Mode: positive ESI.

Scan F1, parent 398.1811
182.0499 39, 266.1074 78, 271.1332 23 C17H19O3+, 275.1279 23 C16H19O4+, 289.1439 23 C17H21O4+, 299.1283 26 C18H19O4+ (loss of CH9NO4), 303.1237 23 C17H19O5+ (loss of C2H9NO3), 317.1384 55 C18H21O5+ (loss of CH7NO3), 335.1493 43 C18H23O6+ (loss of CH5NO2), 345.1334 53 C19H21O6+ (loss of 2 H2O + NH3), 345.1707 24, 363.1441 100 C19H23O7+ (loss of H2O + NH3), 363.1817 23, 381.1551 68 C19H25O8+ (loss of NH3)
What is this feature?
Likely formula C19H24O8 ([M+NH4]+, ion C19H28NO8+). Observed at 5.0 min.

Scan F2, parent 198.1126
91.0543 6 C7H7+, 108.0893 8, 110.0601 6 C6H8NO+ (loss of C4H8O2), 124.0759 100 C7H10NO+ (loss of C3H6O2), 134.1048 13, 135.1170 5, 136.1203 20, 138.0548 4 C7H8NO2+ (loss of C3H8O), 138.0913 27 C8H12NO+ (loss of C2H4O2), 152.1067 15 C9H14NO+ (loss of CH2O2), 162.0997 11, 166.0860 16 C9H12NO2+ (loss of CH4O), 180.1108 35, 198.1131 35 C10H16NO3+ (precursor)
Which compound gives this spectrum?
Composition C10H16NO3+; not identified further. Observed at 5.0 min.

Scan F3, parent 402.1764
89.0599 44 C4H9O2+, 261.1122 36 C15H17O4+, 289.1072 41 C16H17O5+, 303.1227 47 C17H19O5+ (loss of CH9NO4), 307.1176 47 C16H19O6+ (loss of C2H9NO3), 321.1334 58 C17H21O6+ (loss of CH7NO3), 335.1127 34 C17H19O7+ (loss of CH9NO2), 339.1441 60 C17H23O7+ (loss of CH5NO2), 349.1280 67 C18H21O7+ (loss of 2 H2O + NH3), 349.1652 40, 353.1231 37 C17H21O8+ (loss of CH7NO), 367.1386 100 C18H23O8+ (loss of H2O + NH3), 385.0609 43, 385.1477 43
Identity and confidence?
Likely formula C18H24O9 ([M+NH4]+, ion C18H28NO9+). Observed at 5.0 min.

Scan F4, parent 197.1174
91.0543 7 C7H7+, 93.0700 12 C7H9+, 105.0701 8 C8H9+ (loss of C3H8O3), 107.0857 35 C8H11+ (loss of C3H6O3), 109.0648 7 C7H9O+ (loss of C4H8O2), 109.1014 6 C8H13+ (loss of C3H4O3), 119.0856 7 C9H11+ (loss of C2H6O3), 133.1013 32 C10H13+ (loss of CH2O2 + H2O), 135.1170 53 C10H15+ (loss of CH2O3), 137.0600 11 C8H9O2+ (loss of C3H8O), 137.0963 13 C9H13O+ (loss of C2H4O2), 161.0963 30 C11H13O+ (loss of 2 H2O), 179.1069 100 C11H15O2+ (loss of H2O), 197.1174 97 C11H17O3+ (precursor)
Which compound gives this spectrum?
Putatively Loliolide (C11H16O3, [M+H]+): CC1(C)CC(O)CC2(C)OC(=O)C=C12. Belongs to Benzofurans. Observed at 5.0 min.

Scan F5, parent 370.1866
229.1228 21 C15H17O2+, 243.1388 25 C16H19O2+, 261.1124 20 C15H17O4+, 271.1331 26 C17H19O3+ (loss of CH9NO4), 275.1280 24 C16H19O4+ (loss of C2H9NO3), 289.1074 26 C16H17O5+ (loss of C2H11NO2), 289.1437 51 C17H21O4+ (loss of CH7NO3), 307.1178 32 C16H19O6+ (loss of C2H9NO), 307.1545 32 C17H23O5+ (loss of CH5NO2), 317.1385 54 C18H21O5+ (loss of 2 H2O + NH3), 335.1122 56, 335.1494 100 C18H23O6+ (loss of H2O + NH3), 353.1226 39, 353.1603 61 C18H25O7+ (loss of NH3)
Which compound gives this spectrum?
Likely formula C18H24O7 ([M+NH4]+, ion C18H28NO7+). Observed at 5.0 min.

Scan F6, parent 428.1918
231.0783 50, 287.1284 35 C17H19O4+, 315.1231 33 C18H19O5+, 329.1385 50 C19H21O5+ (loss of CH9NO4), 333.1334 42 C18H21O6+ (loss of C2H9NO3), 347.1491 75 C19H23O6+ (loss of CH7NO3), 351.1454 27 C18H23O7+ (loss of C2H7NO2), 357.1334 28 C20H21O6+ (loss of H9NO3), 361.1290 28 C19H21O7+ (loss of CH9NO2), 365.1603 41 C19H25O7+ (loss of CH5NO2), 375.1440 69 C20H23O7+ (loss of 2 H2O + NH3), 393.1154 31, 393.1550 100 C20H25O8+ (loss of H2O + NH3), 411.1709 45
Best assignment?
Likely formula C20H26O9 ([M+NH4]+, ion C20H30NO9+). Observed at 5.0 min.

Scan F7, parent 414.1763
287.1281 35 C17H19O4+, 315.1227 31 C18H19O5+ (loss of CH9NO4), 315.1596 29, 319.1181 40 C17H19O6+ (loss of C2H9NO3), 333.1333 58 C18H21O6+ (loss of CH7NO3), 333.1703 31, 343.1545 26, 351.1442 54 C18H23O7+ (loss of CH5NO2), 361.1280 60 C19H21O7+ (loss of 2 H2O + NH3), 361.1658 46, 365.1235 28 C18H21O8+ (loss of CH7NO), 379.1388 100 C19H23O8+ (loss of H2O + NH3), 379.1772 48, 397.1470 54
Which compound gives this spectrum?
Likely formula C19H24O9 ([M+NH4]+, ion C19H28NO9+). Observed at 5.0 min.

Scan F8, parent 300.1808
163.0754 26 C10H11O2+, 177.0910 47, 191.1064 36 C12H15O2+, 205.0863 47 C12H13O3+ (loss of C3H13NO2), 219.1020 51 C13H15O3+ (loss of C2H11NO2), 219.1376 33 C14H19O2+ (loss of CH7NO3), 237.1121 65 C13H17O4+ (loss of C2H9NO), 247.1343 48, 251.0917 32, 265.1074 97, 265.1437 100 C15H21O4+ (loss of H2O + NH3), 268.1168 32, 283.1180 87, 283.1536 43 C15H23O5+ (loss of NH3)
Which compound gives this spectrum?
Likely formula C15H22O5 ([M+NH4]+, ion C15H26NO5+). Observed at 5.0 min.

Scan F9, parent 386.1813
231.1023 20, 245.1174 24 C15H17O3+, 259.1329 27 C16H19O3+, 273.1126 26 C16H17O4+, 287.1282 39 C17H19O4+ (loss of CH9NO4), 291.1228 34 C16H19O5+ (loss of C2H9NO3), 305.1386 60 C17H21O5+ (loss of CH7NO3), 319.1181 21 C17H19O6+ (loss of CH9NO2), 323.1493 37 C17H23O6+ (loss of CH5NO2), 333.1334 54 C18H21O6+ (loss of 2 H2O + NH3), 333.1705 20, 337.1292 21 C17H21O7+ (loss of CH7NO), 351.1440 100 C18H23O7+ (loss of H2O + NH3), 369.1542 45 C18H25O8+ (loss of NH3)
Identity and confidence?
Likely formula C18H24O8 ([M+NH4]+, ion C18H28NO8+). Observed at 5.0 min.

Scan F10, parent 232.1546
85.0286 33 C4H5O2+, 88.1123 72 C5H14N+, 117.0548 6 C5H9O3+, 126.0548 1, 137.0598 1, 144.0653 2, 145.0497 8 C6H9O4+ (loss of C5H13N), 155.1068 1, 172.1335 100 C9H18NO2+ (loss of C2H4O2), 196.1332 4 C11H18NO2+ (loss of 2 H2O), 197.1176 2, 200.1286 2, 214.1442 4 C11H20NO3+ (loss of H2O), 232.1539 21 C11H22NO4+ (precursor)
What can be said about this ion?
Composition C11H22NO4+; not identified further. Observed at 5.0 min.

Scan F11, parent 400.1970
287.1281 31 C17H19O4+, 301.1439 54 C18H21O4+ (loss of CH9NO4), 305.1385 32 C17H21O5+ (loss of C2H9NO3), 319.1178 36 C17H19O6+ (loss of C2H11NO2), 319.1545 65 C18H23O5+ (loss of CH7NO3), 337.1288 43 C17H21O7+ (loss of C2H9NO), 337.1653 32 C18H25O6+ (loss of CH5NO2), 347.1123 32, 347.1494 67 C19H23O6+ (loss of 2 H2O + NH3), 365.1226 62, 365.1604 100 C19H25O7+ (loss of H2O + NH3), 383.0605 95, 383.1757 41, 400.1976 49 C19H30NO8+ (precursor)
Identity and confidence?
Likely formula C19H26O8 ([M+NH4]+, ion C19H30NO8+). Observed at 5.1 min.

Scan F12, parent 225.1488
81.0701 4, 85.0286 100 C4H5O2+, 95.0856 2, 107.0856 7 C8H11+, 109.1013 2, 121.1013 8 C9H13+, 123.1169 65 C9H15+, 125.0962 6 C8H13O+, 139.1119 4, 149.0963 5 C10H13O+ (loss of C3H8O2), 151.0755 10 C9H11O2+ (loss of C4H10O), 167.1069 7 C10H15O2+ (loss of C3H6O), 207.1382 93 C13H19O2+ (loss of H2O), 225.1488 25 C13H21O3+ (precursor)
Which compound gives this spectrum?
Likely formula C13H20O3 ([M+H]+, ion C13H21O3+). Observed at 5.1 min.

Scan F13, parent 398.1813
257.1179 19 C16H17O3+, 271.1329 26 C17H19O3+, 275.1281 20 C16H19O4+, 289.1437 23 C17H21O4+, 299.1281 35 C18H19O4+ (loss of CH9NO4), 303.1234 26 C17H19O5+ (loss of C2H9NO3), 317.1383 63 C18H21O5+ (loss of CH7NO3), 335.1491 48 C18H23O6+ (loss of CH5NO2), 338.1140 50, 345.1331 50 C19H21O6+ (loss of 2 H2O + NH3), 345.1703 35, 363.1440 100 C19H23O7+ (loss of H2O + NH3), 363.1814 28, 381.1545 71 C19H25O8+ (loss of NH3)
Best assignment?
Likely formula C19H24O8 ([M+NH4]+, ion C19H28NO8+). Observed at 5.1 min.

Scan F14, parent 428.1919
121.0648 30 C8H9O+, 287.1284 30 C17H19O4+, 315.1225 30 C18H19O5+, 329.1386 41 C19H21O5+ (loss of CH9NO4), 333.1338 37 C18H21O6+ (loss of C2H9NO3), 347.1492 52 C19H23O6+ (loss of CH7NO3), 351.1453 27 C18H23O7+ (loss of C2H7NO2), 357.1334 27 C20H21O6+ (loss of H9NO3), 361.1292 31 C19H21O7+ (loss of CH9NO2), 365.1612 37, 375.1438 66 C20H23O7+ (loss of 2 H2O + NH3), 379.1403 29 C19H23O8+ (loss of CH7NO), 393.1561 100 C20H25O8+ (loss of H2O + NH3), 411.1697 49
What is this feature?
Likely formula C20H26O9 ([M+NH4]+, ion C20H30NO9+). Observed at 5.1 min.

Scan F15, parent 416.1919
184.0735 60 C9H12O4+•, 275.1278 34 C16H19O4+, 285.1121 32 C17H17O4+, 303.1227 41 C17H19O5+, 317.1378 56, 321.1335 53 C17H21O6+ (loss of C2H9NO3), 335.1489 66 C18H23O6+ (loss of CH7NO3), 349.1281 35 C18H21O7+ (loss of CH9NO2), 353.1598 42 C18H25O7+ (loss of CH5NO2), 363.1438 67 C19H23O7+ (loss of 2 H2O + NH3), 367.1418 34, 381.1159 35, 381.1546 100 C19H25O8+ (loss of H2O + NH3), 399.1653 31 C19H27O9+ (loss of NH3)
Identity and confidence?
Level 4: C19H26O9 | [M+NH4]+. Observed at 5.1 min.

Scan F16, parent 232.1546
85.0286 37 C4H5O2+, 88.1123 90 C5H14N+, 95.0856 1, 117.0547 6 C5H9O3+, 123.0805 1, 145.0497 7 C6H9O4+ (loss of C5H13N), 172.1334 100 C9H18NO2+ (loss of C2H4O2), 200.1282 2, 205.0974 2, 214.1441 4 C11H20NO3+ (loss of H2O), 232.1543 20 C11H22NO4+ (precursor)
What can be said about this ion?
Composition C11H22NO4+; not identified further. Observed at 5.1 min.

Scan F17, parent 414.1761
273.1122 31 C16H17O4+, 287.1281 31 C17H19O4+, 301.1072 31 C17H17O5+, 315.1225 35 C18H19O5+ (loss of CH9NO4), 315.1595 38, 319.1179 40 C17H19O6+ (loss of C2H9NO3), 333.1334 57 C18H21O6+ (loss of CH7NO3), 333.1700 36, 351.1439 58 C18H23O7+ (loss of CH5NO2), 361.1277 63 C19H21O7+ (loss of 2 H2O + NH3), 361.1656 49, 379.1384 100 C19H23O8+ (loss of H2O + NH3), 379.1765 57, 397.1460 55
What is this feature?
Likely formula C19H24O9 ([M+NH4]+, ion C19H28NO9+). Observed at 5.2 min.

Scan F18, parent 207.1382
85.0286 88 C4H5O2+, 89.0597 30, 105.0701 49 C8H9+, 119.0857 56 C9H11+ (loss of C4H8O2), 123.1168 41 C9H15+ (loss of C4H4O2), 133.0649 36 C9H9O+ (loss of C4H10O), 133.1011 30 C10H13+ (loss of C3H6O2), 147.0806 100 C10H11O+ (loss of C3H8O), 147.1171 32 C11H15+ (loss of C2H4O2), 149.0964 36 C10H13O+ (loss of C3H6O), 161.0962 55 C11H13O+ (loss of C2H6O), 189.0904 35, 189.1271 32 C13H17O+ (loss of H2O), 207.1371 72 C13H19O2+ (precursor)
What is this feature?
Composition C13H19O2+; not identified further. Observed at 5.2 min.

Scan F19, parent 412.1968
271.1332 23 C17H19O3+, 299.1280 22 C18H19O4+, 313.1438 33 C19H21O4+ (loss of CH9NO4), 317.1394 28 C18H21O5+ (loss of C2H9NO3), 331.1172 23 C18H19O6+ (loss of C2H11NO2), 331.1544 53 C19H23O5+ (loss of CH7NO3), 341.1392 25 C20H21O5+ (loss of H9NO3), 349.1279 28 C18H21O7+ (loss of C2H9NO), 349.1649 32 C19H25O6+ (loss of CH5NO2), 359.1494 56 C20H23O6+ (loss of 2 H2O + NH3), 377.1220 39, 377.1602 100 C20H25O7+ (loss of H2O + NH3), 395.1328 28, 395.1765 55
What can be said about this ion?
Likely formula C20H26O8 ([M+NH4]+, ion C20H30NO8+). Observed at 5.2 min.

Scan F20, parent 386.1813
217.1225 27 C14H17O2+, 245.1174 24 C15H17O3+, 259.1331 29 C16H19O3+, 273.1123 28 C16H17O4+, 277.1440 21 C16H21O4+, 287.1281 39 C17H19O4+ (loss of CH9NO4), 291.1231 36 C16H19O5+ (loss of C2H9NO3), 305.1386 60 C17H21O5+ (loss of CH7NO3), 323.1494 45 C17H23O6+ (loss of CH5NO2), 333.1335 63 C18H21O6+ (loss of 2 H2O + NH3), 333.1702 23, 337.1277 30 C17H21O7+ (loss of CH7NO), 351.1441 100 C18H23O7+ (loss of H2O + NH3), 369.1547 58 C18H25O8+ (loss of NH3)
Best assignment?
Likely formula C18H24O8 ([M+NH4]+, ion C18H28NO8+). Observed at 5.2 min.

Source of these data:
Source given for the study: Ocean Environmental Samples
Acquired on: Q Exactive
Study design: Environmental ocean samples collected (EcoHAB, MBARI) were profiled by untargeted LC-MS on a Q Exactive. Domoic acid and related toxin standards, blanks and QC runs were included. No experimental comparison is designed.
Method: Q Exactive
Title: 220420 EcoHABMBARI0421 EnvMetabOrbi
Accession: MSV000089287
